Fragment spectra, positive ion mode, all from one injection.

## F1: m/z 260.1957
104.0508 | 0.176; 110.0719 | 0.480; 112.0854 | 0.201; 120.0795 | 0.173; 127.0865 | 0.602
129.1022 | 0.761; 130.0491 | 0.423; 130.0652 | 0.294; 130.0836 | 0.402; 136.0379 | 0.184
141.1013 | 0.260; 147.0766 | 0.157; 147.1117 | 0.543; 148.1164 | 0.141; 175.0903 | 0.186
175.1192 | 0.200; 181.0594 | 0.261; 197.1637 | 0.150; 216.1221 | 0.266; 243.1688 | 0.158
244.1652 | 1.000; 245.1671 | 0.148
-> C12H26N3O3+; most likely C12H25N3O3 as [M+H]+. No structure assigned. tR 1.3 min.
Fragment ions: m/z 120.0795 C8H10N+ (C4H16N2O3 lost); m/z 127.0865 C6H11N2O+ (C6H15NO2 lost); m/z 129.1022 C6H13N2O+ (C6H13NO2 lost); m/z 130.0491 C5H8NO3+ (C7H18N2 lost); m/z 130.0652 C9H8N+ (C3H18N2O3 lost); m/z 136.0379 C7H6NO2+ (C5H20N2O lost); m/z 141.1013 C7H13N2O+ (C5H13NO2 lost); m/z 147.0766 C5H11N2O3+ (C7H15N lost); m/z 147.1117 C6H15N2O2+ (C6H11NO lost); m/z 197.1637 C11H21N2O+ (CH5NO2 lost); m/z 243.1688 C12H23N2O3+ (NH3 lost); m/z 244.1652 C11H22N3O3+ (CH4 lost)

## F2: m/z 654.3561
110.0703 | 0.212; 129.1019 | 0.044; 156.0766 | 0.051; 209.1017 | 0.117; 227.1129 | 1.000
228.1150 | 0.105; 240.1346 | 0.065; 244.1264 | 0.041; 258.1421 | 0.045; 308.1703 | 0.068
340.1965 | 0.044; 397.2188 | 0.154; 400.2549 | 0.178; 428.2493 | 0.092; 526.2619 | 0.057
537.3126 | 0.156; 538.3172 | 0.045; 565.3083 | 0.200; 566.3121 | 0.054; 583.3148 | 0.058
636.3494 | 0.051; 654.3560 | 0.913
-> C28H48N9O9+; most likely C28H47N9O9 as [M+H]+. No structure assigned. Likely class: Polypeptides. tR 1.6 min.
Fragment ions: m/z 110.0703 C5H8N3+; m/z 129.1019 C6H13N2O+; m/z 156.0766 C6H10N3O2+; m/z 537.3126 C24H41N8O6+ (C4H7NO3 lost); m/z 565.3083 C25H41N8O7+ (C3H7NO2 lost); m/z 583.3148 C25H43N8O8+ (C3H5NO lost); m/z 654.3560 C28H48N9O9+ precursor

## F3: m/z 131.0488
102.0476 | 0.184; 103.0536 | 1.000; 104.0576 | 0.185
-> Composition C9H7O+; not identified further. tR 2.6 min.
Chance of each structure for C9H8O2 [M+H-H2O]+: 20% Cinnamic acid, O=C(O)C=Cc1ccccc1; 80% something else
Fragment ions: m/z 103.0536 C8H7+ (CO lost)

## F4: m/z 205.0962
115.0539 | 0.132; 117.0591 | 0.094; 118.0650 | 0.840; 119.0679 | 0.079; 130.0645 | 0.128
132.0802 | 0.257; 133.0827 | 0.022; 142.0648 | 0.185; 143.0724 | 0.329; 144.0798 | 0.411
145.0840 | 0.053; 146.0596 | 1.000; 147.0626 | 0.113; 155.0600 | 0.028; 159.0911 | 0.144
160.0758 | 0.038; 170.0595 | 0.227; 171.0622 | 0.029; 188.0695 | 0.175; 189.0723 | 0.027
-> [M+H]+ of Tryptophan (C11H12N2O2); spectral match. NC(Cc1c[nH]c2ccccc12)C(=O)O. tR 3.9 min.
Fragment ions: m/z 115.0539 C9H7+ (C2H6N2O2 lost); m/z 118.0650 C8H8N+ from *c1c[nH]c2ccccc12; m/z 130.0645 C9H8N+ indolylmethyl (quinolinium); m/z 132.0802 C9H10N+ from *Cc1c[nH]c2ccccc12; m/z 142.0648 C10H8N+ (CH5NO2 lost); m/z 143.0724 C10H9N+•; m/z 144.0798 C10H10N+ (CH3NO2 lost); m/z 146.0596 C9H8NO+ (C2H5NO lost); m/z 159.0911 C10H11N2+ tryptophan immonium; m/z 170.0595 C11H8NO+ (H2O + NH3 lost); m/z 188.0695 C11H10NO2+ (NH3 lost)

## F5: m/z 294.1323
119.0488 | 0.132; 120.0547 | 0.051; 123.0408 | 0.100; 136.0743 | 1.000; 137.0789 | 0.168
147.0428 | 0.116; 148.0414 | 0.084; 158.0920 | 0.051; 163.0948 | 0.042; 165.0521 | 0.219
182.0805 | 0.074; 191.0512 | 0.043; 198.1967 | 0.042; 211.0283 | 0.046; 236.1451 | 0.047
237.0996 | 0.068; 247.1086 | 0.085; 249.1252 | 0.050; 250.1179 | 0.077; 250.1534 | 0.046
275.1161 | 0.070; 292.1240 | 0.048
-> C15H20NO5+; most likely C15H19NO5 as [M+H]+. No structure assigned. tR 7.3 min.
Fragment ions: m/z 119.0488 C8H7O+ (C7H13NO4 lost); m/z 136.0743 C8H10NO+ (C7H10O4 lost); m/z 147.0428 C9H7O2+ (C6H13NO3 lost); m/z 182.0805 C9H12NO3+ (C6H8O2 lost)

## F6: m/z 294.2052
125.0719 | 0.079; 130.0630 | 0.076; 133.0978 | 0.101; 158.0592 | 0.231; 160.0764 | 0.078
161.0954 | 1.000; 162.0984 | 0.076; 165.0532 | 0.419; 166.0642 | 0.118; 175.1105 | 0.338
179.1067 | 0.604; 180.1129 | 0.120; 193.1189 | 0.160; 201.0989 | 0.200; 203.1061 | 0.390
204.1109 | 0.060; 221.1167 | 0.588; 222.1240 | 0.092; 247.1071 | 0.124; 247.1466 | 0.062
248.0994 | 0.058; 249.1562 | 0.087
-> Composition C17H28NO3+; not identified further. tR 8.4 min.
Fragment ions: m/z 158.0592 C10H8NO+ (C7H20O2 lost); m/z 161.0954 C11H13O+ (C6H15NO2 lost); m/z 165.0532 C9H9O3+ (C8H19N lost); m/z 175.1105 C12H15O+ (C5H13NO2 lost); m/z 179.1067 C11H15O2+ (C6H13NO lost); m/z 221.1167 C13H17O3+ (C4H11N lost)

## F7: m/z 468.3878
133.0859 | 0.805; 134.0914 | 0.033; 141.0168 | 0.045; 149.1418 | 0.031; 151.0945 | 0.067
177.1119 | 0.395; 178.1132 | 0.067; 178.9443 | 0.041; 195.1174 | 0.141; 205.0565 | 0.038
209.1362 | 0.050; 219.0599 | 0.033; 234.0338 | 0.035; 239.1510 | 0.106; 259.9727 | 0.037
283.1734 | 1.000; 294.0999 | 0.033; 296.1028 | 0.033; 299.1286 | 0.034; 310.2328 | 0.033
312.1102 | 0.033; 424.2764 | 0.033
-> C24H54NO7+; most likely C24H50O7 as [M+NH4]+. No structure assigned. tR 9.1 min.
Chance of each structure for C24H50O7 [M+NH4]+: 30% Hexaethylene glycol monododecyl ether, CCCCCCCCCCCCOCCOCCOCCOCCOCCOCCO; 7% CCCCCCCCCCC(C)OCCOCCOCCOCCOCCOCCO (in silico); 7% CC(C)CC(C)CC(CC(C)C)OCCOCCOCCOCCOCCOCCO; 56% something else
Fragment ions: m/z 283.1734 C12H27O7+ (C12H27N lost)

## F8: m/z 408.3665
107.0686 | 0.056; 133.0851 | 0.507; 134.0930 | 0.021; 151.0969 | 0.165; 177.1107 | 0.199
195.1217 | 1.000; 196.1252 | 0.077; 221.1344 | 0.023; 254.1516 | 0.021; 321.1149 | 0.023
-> C22H50NO5+; most likely C22H46O5 as [M+NH4]+. No structure assigned. Likely class: Organooxygen compounds. tR 9.9 min.
Chance of each structure for C22H46O5 [M+NH4]+: 47% 2-[2-[2-(2-tetradecoxyethoxy)ethoxy]ethoxy]ethanol, CCCCCCCCCCCCCCOCCOCCOCCOCCO; 3% CCCCCCCCCCC(C)CCOCCOCCOCCOCCO (in silico); 50% something else
Fragment ions: m/z 151.0969 C6H15O4+; m/z 195.1217 C8H19O5+

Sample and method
Species: Staphylococcus aureus
Acquired on: maXis
Strain: JE2
Treatment: monoculture
Setting: anaerobic culture
Material: culture supernatant XAD16 extract
Method: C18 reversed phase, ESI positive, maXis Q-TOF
Medium: BHI liquid medium
Title: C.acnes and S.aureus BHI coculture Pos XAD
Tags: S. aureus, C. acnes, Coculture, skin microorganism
